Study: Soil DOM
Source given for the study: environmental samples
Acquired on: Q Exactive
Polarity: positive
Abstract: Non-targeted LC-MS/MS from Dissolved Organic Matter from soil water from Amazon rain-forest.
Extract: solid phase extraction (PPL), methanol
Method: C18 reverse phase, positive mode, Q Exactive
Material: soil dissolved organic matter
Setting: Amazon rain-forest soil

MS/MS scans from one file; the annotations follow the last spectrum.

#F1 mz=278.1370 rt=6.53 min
91.8862	20
107.1147	20
137.0000	21
167.0937	37
189.1145	83
217.1089	447 C13H15NO2+•
232.1322	999 C14H18NO2+ (loss of CH2O2)
260.1004	23
260.1268	694 C15H18NO3+ (loss of H2O)
278.1380	144 C15H20NO4+ (precursor)
#F2 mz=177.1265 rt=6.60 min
79.0541	133 C6H7+ (loss of C6H10O)
81.0697	294 C6H9+ (loss of C6H8O)
91.0538	155 C7H7+ (loss of C5H10O)
93.0696	414 C7H9+ (loss of C5H8O)
117.0692	167 C9H9+ (loss of C3H8O)
131.0848	194 C10H11+ (loss of C2H6O)
133.1008	254 C10H13+ (loss of C2H4O)
149.1319	157 C11H17+ (loss of CO)
159.1160	597 C12H15+ (loss of H2O)
177.1265	999 C12H17O+ (precursor)
#F3 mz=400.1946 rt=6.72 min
245.1161	290
259.1311	459 C16H19O3+
273.1107	357 C16H17O4+
287.1263	916 C17H19O4+
305.1368	999 C17H21O5+ (loss of C2H9NO3)
315.1211	396 C18H19O5+ (loss of CH11NO3)
333.1325	704 C18H21O6+ (loss of CH9NO2)
351.1426	951 C18H23O7+ (loss of CH7NO)
365.1576	908 C19H25O7+ (loss of H2O + NH3)
383.1694	477 C19H27O8+ (loss of NH3)
#F4 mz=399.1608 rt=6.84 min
187.1106	17 C13H15O+
209.0776	269 C9H14NaO4+
211.1113	17 C15H15O+
213.0724	378 C8H14NaO5+
295.1138	283 C13H20NaO6+
313.1239	229 C13H22NaO7+ (loss of C4H6O2)
339.1580	20
364.1835	18
381.1684	21
399.1614	999 C17H28NaO9+ (precursor)
#F5 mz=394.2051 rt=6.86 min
83.0489	999 C5H7O+
87.0438	777 C4H7O2+
101.0593	875 C5H9O2+
155.0694	387 C8H11O3+
169.0853	406 C9H13O3+
173.0800	213 C8H13O4+
187.0955	294 C9H15O4+
313.1414	229
359.1474	244
377.1566	232

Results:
F1 (278.1370): Ion C15H20NO4+, likely [M+H]+ of C15H19NO4; structure open.
F2 (177.1265): Ion formula C12H17O+; adduct and structure open.
F3 (400.1946): Ion C19H30NO8+, likely [M+NH4]+ of C19H26O8; structure open.
F4 (399.1608): Ion C17H28NaO9+, likely [M+Na]+ of C17H28O9; structure open.
Possible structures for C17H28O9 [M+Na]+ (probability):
- COC(=O)CC(C)OC(=O)CC(C)OC(=O)CC(C)OC(=O)CC(C)O (in silico) (0.20)
- other (0.80)
F5 (394.2051): Ion C17H32NO9+, likely [M+NH4]+ of C17H28O9; structure open.
Possible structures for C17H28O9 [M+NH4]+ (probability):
- CCC(O)CC(=O)OC(C)CC(=O)OC(C)CC(=O)OC(C)CC(=O)O (in silico) (0.09)
- COC(=O)CC(C)OC(=O)CC(C)OC(=O)CC(C)OC(=O)CC(C)O (in silico) (0.03)
- other (0.88)
